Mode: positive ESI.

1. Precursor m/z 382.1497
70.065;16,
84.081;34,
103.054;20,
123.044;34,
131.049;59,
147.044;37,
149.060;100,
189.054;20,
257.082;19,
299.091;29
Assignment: The ion is C18H24NO8+. Confidence 1.00. Retention time: 225 s.
Peak assignments: 103.054 C8H7+ | 123.044 C7H7O2+ | 131.049 C9H7O+ | 147.044 C9H7O2+ | 149.060 C9H9O2+ | 257.082 C15H13O4+ loss of C3H11NO4 | 299.091 C17H15O5+ loss of CH9NO3

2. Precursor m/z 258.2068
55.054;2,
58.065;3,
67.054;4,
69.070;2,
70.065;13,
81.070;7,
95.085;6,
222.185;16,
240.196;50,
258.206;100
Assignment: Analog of swainsonine (OC1CN2CCCC(O)C2C1O); mass difference +84.0939, +C6H12. That gives C14H27NO3 ([M+H]+). The scaffold is a hypothesis. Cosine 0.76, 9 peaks. Retention time: 226 s.
Peak assignments: 67.054 C5H7+ loss of C9H21NO3 | 69.070 C5H9+ loss of C9H19NO3 | 70.065 C4H8N+ loss of C10H20O3 | 81.070 C6H9+ loss of C8H19NO3 | 222.185 C14H24NO+ loss of 2 H2O | 240.196 C14H26NO2+ loss of H2O | 258.206 C14H28NO3+ (precursor)

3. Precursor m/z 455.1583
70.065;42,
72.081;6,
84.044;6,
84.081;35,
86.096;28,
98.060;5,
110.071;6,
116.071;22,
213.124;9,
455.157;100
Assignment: Ion C22H28KN2O6+, likely [M+K]+ of C22H28N2O6; structure open. Likely class: Phenols. Another ion of the same compound would help confirm this. Confidence 0.92. Retention time: 234 s.
Peak assignments: 70.065 C4H8N+ | 72.081 C4H10N+ | 84.044 C4H6NO+ | 84.081 C5H10N+ | 86.096 C5H12N+ | 98.060 C5H8NO+ | 116.071 C5H10NO2+ | 213.124 C10H17N2O3+ | 455.157 C22H28KN2O6+ (precursor)

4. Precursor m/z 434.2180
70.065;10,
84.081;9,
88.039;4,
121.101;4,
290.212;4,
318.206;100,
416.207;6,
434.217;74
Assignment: The ion is C23H32NO7+. Confidence 0.95. Retention time: 239 s.
Peak assignments: 70.065 C4H8N+ | 84.081 C5H10N+ | 88.039 C3H6NO2+ | 318.206 C19H28NO3+ loss of C4H4O4 | 416.207 C23H30NO6+ loss of H2O | 434.217 C23H32NO7+ (precursor)

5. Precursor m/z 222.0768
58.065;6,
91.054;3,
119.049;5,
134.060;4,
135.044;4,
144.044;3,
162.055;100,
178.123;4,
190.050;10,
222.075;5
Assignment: Ion formula probably C11H12NO4+. Confidence 0.81. Retention time: 244 s.
Peak assignments: 58.065 C3H8N+ loss of C8H4O4 | 119.049 C8H7O+ loss of C3H5NO3 | 134.060 C8H8NO+ loss of C3H4O3 | 162.055 C9H8NO2+ loss of C2H4O2 | 190.050 C10H8NO3+ loss of CH4O | 222.075 C11H12NO4+ (precursor)
Ranked candidates for C11H11NO4 [M+H]+: Methyl 5-hydroxyoxindole-3-acetate, COC(=O)CC1C(=O)Nc2ccc(O)cc21, p=12% | not listed, p=88%

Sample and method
Organism or sample type: Mus musculus
Acquired on: Q Exactive
Study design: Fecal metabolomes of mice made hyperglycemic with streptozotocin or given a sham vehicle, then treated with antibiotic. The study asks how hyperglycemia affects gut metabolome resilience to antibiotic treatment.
Method: Q Exactive
Strain: C57BL/6J
Material: feces
Project: Hyperglycemic Gut Antibiotic Resilience
